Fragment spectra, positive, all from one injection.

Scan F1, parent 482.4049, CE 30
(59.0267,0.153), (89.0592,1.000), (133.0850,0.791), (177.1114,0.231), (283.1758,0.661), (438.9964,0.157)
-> Likely formula C25H52O7 ([M+NH4]+, ion C25H56NO7+). Class: Organooxygen compounds. Eluted at 18.9 min.
Structure candidates for C25H52O7 [M+NH4]+, most likely first: 28% CCCCCCCCCCCCCOCCOCCOCCOCCOCCOCCO | 6% CCCCCCCCCCCC(C)OCCOCCOCCOCCOCCOCCO (in silico) | 66% none of these

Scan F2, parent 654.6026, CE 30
(88.1116,0.173), (95.0854,0.249) <C7H11+>, (108.8609,0.184), (109.1016,0.369) <C8H13+>, (296.0084,0.198), (325.2747,0.761) <C23H35N+•>, (341.3064,1.000) <C24H39N+•>, (353.3062,0.756) <C25H39N+•>, (369.3376,0.574), (526.2561,0.233), (619.5641,0.903) <C40H75O4+ (loss of H2O + NH3)>
-> The ion is C40H80NO5+. Class: Glycerolipids. Eluted at 18.8 min.

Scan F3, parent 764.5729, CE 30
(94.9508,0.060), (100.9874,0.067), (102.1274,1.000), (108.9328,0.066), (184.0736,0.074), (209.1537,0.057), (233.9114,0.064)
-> Unassigned. Eluted at 19.0 min.

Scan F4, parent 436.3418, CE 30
(57.0698,0.083) <C4H9+>, (59.0602,0.027), (71.0854,0.173) <C5H11+>, (74.0962,0.069), (88.1119,0.067), (97.0646,0.027), (99.0440,0.036), (102.1275,0.022), (113.0593,0.022), (123.0800,0.021), (149.0231,1.000) <C8H5O3+>, (167.0336,0.226) <C8H7O4+>
-> Likely formula C26H42O4 ([M+NH4]+, ion C26H46NO4+). Eluted at 18.9 min.
Structure candidates for C26H42O4 [M+NH4]+, most likely first: 11% Dinonyl phthalate, CCCCCCCCCOC(=O)c1ccccc1C(=O)OCCCCCCCCC | 5% Octyl decyl phthalate, CCCCCCCCCCOC(=O)c1ccccc1C(=O)OCCCCCCCC | 4% 1-O-heptyl 2-O-undecyl benzene-1,2-dicarboxylate, CCCCCCCCCCCOC(=O)c1ccccc1C(=O)OCCCCCCC | 3% bis(2-ethylheptyl) benzene-1,2-dicarboxylate, CCCCCC(CC)COC(=O)c1ccccc1C(=O)OCC(CC)CCCCC | 77% none of these

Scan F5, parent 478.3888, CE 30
(59.0604,0.034), (88.1118,1.000) <C5H14N+>, (102.1281,0.023), (150.0648,0.020)
-> The ion is C29H52NO4+. Eluted at 18.9 min.

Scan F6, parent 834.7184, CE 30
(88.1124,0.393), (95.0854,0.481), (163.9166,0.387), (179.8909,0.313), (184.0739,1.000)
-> Unassigned. Eluted at 18.9 min.

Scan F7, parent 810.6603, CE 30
(88.1120,0.233), (95.0853,0.458) <C7H11+>, (100.8868,0.238), (107.0854,0.285) <C8H11+>, (109.1013,0.415) <C8H13+>, (117.0703,0.254) <C9H9+>, (119.0856,0.307) <C9H11+>, (121.1009,0.380) <C9H13+>, (123.1164,0.217) <C9H15+>, (129.9380,0.162), (131.0857,0.320) <C10H11+>, (145.1008,0.313) <C11H13+>, (184.0739,0.287), (201.1640,0.313) <C15H21+>, (491.4084,1.000) <C31H55O4+>, (551.5015,0.223) <C35H67O4+>, (577.5226,0.223), (715.3197,0.228)
-> The ion is C51H88NO6+. Class: Glycerolipids. Eluted at 18.9 min.

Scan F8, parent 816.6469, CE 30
(95.0852,0.331) <C7H11+>, (184.0735,1.000) <C5H15NO4P+>, (505.4248,0.223) <C32H57O4+>, (675.6329,0.972)
-> The ion is C46H91NO8P+. Class: Glycerophospholipids. Eluted at 18.9 min.

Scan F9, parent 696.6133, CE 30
(81.0697,0.153) <C6H9+>, (83.0852,0.153) <C6H11+>, (95.0853,0.467) <C7H11+>, (97.1010,0.154) <C7H13+>, (99.0801,0.233) <C6H11O+>, (109.1008,0.175) <C8H13+>, (111.1169,0.095) <C8H15+>, (121.1013,0.088) <C9H13+>, (123.1165,0.104) <C9H15+>, (135.1167,0.099) <C10H15+>, (137.1324,0.060) <C10H17+>, (265.2520,0.091) <C18H33O+>, (397.3311,0.817) <C24H45O4+>, (411.3463,0.293) <C25H47O4+>, (423.3445,0.116), (437.3620,1.000) <C27H49O4+>, (438.3686,0.076), (451.3786,0.099), (549.4863,0.330) <C35H65O4+>, (563.5019,0.539) <C36H67O4+>, (564.5089,0.061), (577.5180,0.160) <C37H69O4+>
-> triacylglycerol; TG 39:1; C42H78O6; [M+NH4]+. Eluted at 18.9 min.

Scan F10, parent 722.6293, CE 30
(81.0699,0.116) <C6H9+>, (83.0854,0.162) <C6H11+>, (95.0853,0.826) <C7H11+>, (97.1011,0.131) <C7H13+>, (102.8740,0.076), (109.1012,0.179) <C8H13+>, (121.1014,0.182) <C9H13+>, (123.1167,0.130) <C9H15+>, (135.1185,0.119), (237.2242,0.110), (265.2537,0.125), (290.9232,0.089), (417.0201,0.070), (423.3460,1.000) <C26H47O4+>, (437.3636,0.298), (451.3774,0.605) <C28H51O4+>, (479.4095,0.230) <C30H55O4+>, (491.4115,0.099), (547.4710,0.196) <C35H63O4+>, (554.9025,0.085), (575.5016,0.524) <C37H67O4+>, (589.5184,0.178) <C38H69O4+>
-> [M+NH4]+ of TG 41:2, C44H80O6 (rule-based lipid annotation). Eluted at 18.9 min.

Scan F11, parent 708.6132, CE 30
(81.0697,0.087) <C6H9+>, (83.0854,0.073) <C6H11+>, (85.0648,0.038), (95.0852,0.135) <C7H11+>, (97.1012,0.058) <C7H13+>, (99.0802,0.165) <C6H11O+>, (109.1009,0.076) <C8H13+>, (121.1010,0.096) <C9H13+>, (123.1170,0.039), (135.1165,0.078) <C10H15+>, (149.1328,0.047) <C11H17+>, (233.2261,0.050) <C17H29+>, (251.2361,0.056) <C17H31O+>, (395.3155,0.059) <C24H43O4+>, (409.3303,0.115) <C25H45O4+>, (423.3466,1.000) <C26H47O4+>, (424.3486,0.064), (495.2676,0.044), (551.3279,0.051), (575.5027,0.312) <C37H67O4+>, (589.5150,0.067), (607.3886,0.039)
-> Lipid: TG 40:2 (C43H78O6, [M+NH4]+). Only the total of carbons and double bonds is known. Eluted at 19.0 min.

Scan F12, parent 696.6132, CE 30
(81.0697,0.311) <C6H9+>, (83.0853,0.152) <C6H11+>, (85.0648,0.285) <C5H9O+>, (95.0854,0.535) <C7H11+>, (97.1010,0.285) <C7H13+>, (109.1012,0.447) <C8H13+>, (123.1169,0.338) <C9H15+>, (135.1168,0.244) <C10H15+>, (183.1729,0.154) <C12H23O+>, (270.7812,0.140), (361.0255,0.165), (397.3307,0.521) <C24H45O4+>, (409.3295,0.769) <C25H45O4+>, (411.3451,1.000) <C25H47O4+>, (425.3604,0.189) <C26H49O4+>, (437.3629,0.348) <C27H49O4+>, (465.3950,0.376), (479.4105,0.477), (521.4562,0.581) <C33H61O4+>, (535.4711,0.222) <C34H63O4+>, (577.5219,0.590) <C40H67NO+•>
-> The ion is C42H82NO6+. Class: Glycerolipids. Eluted at 18.8 min.

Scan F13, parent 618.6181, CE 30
(88.1118,0.020), (238.2527,0.143) <C16H32N+>, (250.2528,1.000) <C17H32N+>, (251.2572,0.037), (268.2632,0.167) <C17H34NO+>, (368.3883,0.023), (600.6077,0.021)
-> The ion is C41H80NO2+. Eluted at 18.8 min.

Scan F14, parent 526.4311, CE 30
(66.9568,0.105), (86.9763,0.107), (88.1121,0.289), (89.0595,1.000), (133.0858,0.975), (135.8451,0.100), (162.0586,0.093), (177.1112,0.229), (283.1767,0.108), (327.2016,0.233) <C14H31O8+>, (491.1937,0.099)
-> The ion is C27H60NO8+. Class: Organooxygen compounds. Eluted at 18.9 min.

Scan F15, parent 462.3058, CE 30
(69.0702,0.228) <C5H9+>, (71.0853,0.270) <C5H11+>, (83.0853,0.269) <C6H11+>, (88.1120,1.000) <C5H14N+>, (97.1012,0.419) <C7H13+>, (102.1271,0.374) <C6H16N+>, (111.1163,0.215) <C8H15+>, (180.7923,0.226)
-> The ion is best explained as C23H44NO8+. Eluted at 18.9 min.

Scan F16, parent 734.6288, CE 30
(81.0698,0.327) <C6H9+>, (83.0856,0.137) <C6H11+>, (95.0853,0.581) <C7H11+>, (97.1012,0.183) <C7H13+>, (99.0803,0.235) <C6H11O+>, (109.1010,0.245) <C8H13+>, (121.1012,0.245) <C9H13+>, (123.1165,0.228) <C9H15+>, (135.1162,0.181) <C10H15+>, (149.1327,0.090) <C11H17+>, (263.2372,0.135) <C18H31O+>, (421.3304,0.117) <C26H45O4+>, (435.3466,0.874) <C27H47O4+>, (436.3525,0.086), (437.3624,1.000) <C27H49O4+>, (438.3675,0.096), (449.3627,0.323) <C28H49O4+>, (491.4083,0.498) <C31H55O4+>, (587.5043,0.210), (601.5184,0.531) <C39H69O4+>, (602.5217,0.086), (615.5363,0.151) <C43H69NO+•>
-> Level 3: TG 42:3 | C45H80O6 | [M+NH4]+. Sum composition; the individual chains are not resolved. Eluted at 18.8 min.

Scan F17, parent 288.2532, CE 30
(88.0757,0.415) <C4H10NO+>, (102.0901,0.075), (106.0859,1.000) <C4H12NO2+>, (109.0507,0.073), (227.2010,0.216) <C14H27O2+ (loss of C2H7NO)>, (271.8542,0.074), (288.2533,0.150) <C16H34NO3+ precursor>
-> Lauryl diethanolamide, CCCCCCCCCCCC(=O)N(CCO)CCO or a close isomer (C16H33NO3, [M+H]+). Class: Fatty Acyls. Eluted at 18.9 min.
Structure candidates for C16H33NO3 [M+H]+, most likely first: 16% Lauryl diethanolamide, CCCCCCCCCCCC(=O)N(CCO)CCO | 84% none of these

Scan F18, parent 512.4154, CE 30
(88.1122,0.527), (89.0596,0.862) <C4H9O2+>, (133.0859,1.000) <C6H13O3+>, (177.1119,0.348) <C8H17O4+>, (225.8085,0.214), (256.2652,0.280), (282.9617,0.223)
-> The ion is C26H58NO8+. Eluted at 18.9 min.

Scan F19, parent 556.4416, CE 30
(88.1120,0.377), (89.0596,0.843) <C4H9O2+>, (133.0855,1.000) <C6H13O3+>, (140.8781,0.196), (176.0942,0.153), (177.1126,0.232) <C8H17O4+>, (261.7584,0.179), (551.6177,0.188)
-> The ion is C28H62NO9+. Class: Organooxygen compounds. Eluted at 18.8 min.

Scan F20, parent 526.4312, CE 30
(88.1120,0.223), (89.0596,0.983), (105.0821,0.105), (133.0856,1.000), (177.1121,0.158), (242.9049,0.108), (283.1778,0.117), (327.2013,0.430) <C14H31O8+>, (350.8002,0.109), (444.0954,0.112)
-> The ion is C27H60NO8+. Class: Organooxygen compounds. Eluted at 18.8 min.

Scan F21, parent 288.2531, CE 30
(88.0752,0.440) <C4H10NO+>, (99.0105,0.089), (106.0861,1.000) <C4H12NO2+>, (227.2011,0.342)
-> Lauryl diethanolamide, CCCCCCCCCCCC(=O)N(CCO)CCO or a close isomer (C16H33NO3, [M+H]+). Class: Fatty Acyls. Eluted at 18.8 min.
Structure candidates for C16H33NO3 [M+H]+, most likely first: 16% Lauryl diethanolamide, CCCCCCCCCCCC(=O)N(CCO)CCO | 84% none of these

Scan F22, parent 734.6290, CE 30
(81.0697,0.373) <C6H9+>, (83.0856,0.284) <C6H11+>, (85.0644,0.193) <C5H9O+>, (95.0852,0.630) <C7H11+>, (97.1008,0.209) <C7H13+>, (107.0856,0.212) <C8H11+>, (109.1012,0.345) <C8H13+>, (111.1164,0.133) <C8H15+>, (121.1013,0.340) <C9H13+>, (123.1167,0.288) <C9H15+>, (149.1322,0.186) <C11H17+>, (209.1899,0.156) <C14H25O+>, (409.3320,0.369), (411.3483,0.173), (421.3335,0.147), (435.3469,0.208) <C27H47O4+>, (437.3625,0.731) <C27H49O4+>, (449.3629,1.000), (460.0264,0.144), (491.4107,0.477), (587.5040,0.199), (615.5346,0.447) <C40H71O4+>
-> triacylglycerol; TG 42:3; C45H80O6; [M+NH4]+. Eluted at 18.9 min.

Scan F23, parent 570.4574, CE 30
(88.1120,0.136), (89.0594,1.000) <C4H9O2+>, (133.0857,0.889) <C6H13O3+>, (134.0649,0.097), (177.1123,0.280) <C8H17O4+>, (371.2276,0.225) <C16H35O9+>, (530.9318,0.110)
-> Likely formula C29H60O9 ([M+NH4]+, ion C29H64NO9+). Eluted at 18.9 min.
Structure candidates for C29H60O9 [M+NH4]+, most likely first: 26% CCCCCCCCCCCC(C)OCCOCCOCCOCCOCCOCCOCCOCCO | 14% CCCCCCCCCCCCCOCCOCCOCCOCCOCCOCCOCCOCCO | 4% CCCCCCCCCCC(CC)OCCOCCOCCOCCOCCOCCOCCOCCO (in silico) | 3% CCCCCCC(CCCCCC)OCCOCCOCCOCCOCCOCCOCCOCCO (in silico) | 53% none of these

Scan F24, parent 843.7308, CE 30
(95.0856,0.059) <C7H11+>, (175.1283,0.037), (184.0732,1.000) <C5H15NO4P+>, (277.2166,0.038), (450.2445,0.041), (487.6679,0.048), (702.6485,0.224)
-> [M+H]+ of SM 44:1;O2, C49H99N2O6P. Eluted at 18.9 min.

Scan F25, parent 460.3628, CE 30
(57.0520,0.233), (59.0602,0.300), (88.1121,0.795), (102.1274,0.411), (119.0857,0.929) <C9H11+>, (135.0809,0.306) <C9H11O+>, (135.1684,0.243), (153.0199,0.222), (159.0656,1.000) <C7H11O4+>, (179.2288,0.212), (343.7560,0.243), (383.3153,0.663) <C23H43O4+ (loss of C2H7NO2)>, (429.0710,0.237)
-> The ion is C25H50NO6+. Eluted at 18.9 min.

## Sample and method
Species: Caenorhabditis elegans
Acquired on: Thermo Orbitrap ID-X Tribrid
Run details: medium: NGM plates with OP50, 51 mM NaCl; material: whole worms (day 1 adults); method: positive mode lipidomics, C18; genotype: wild type; time: day 1 adult; chromatography: Reversed phase; Thermo Accucore Vanquish C18+ UHPLC (100 x 2.1mm, 1.5um)
Dataset: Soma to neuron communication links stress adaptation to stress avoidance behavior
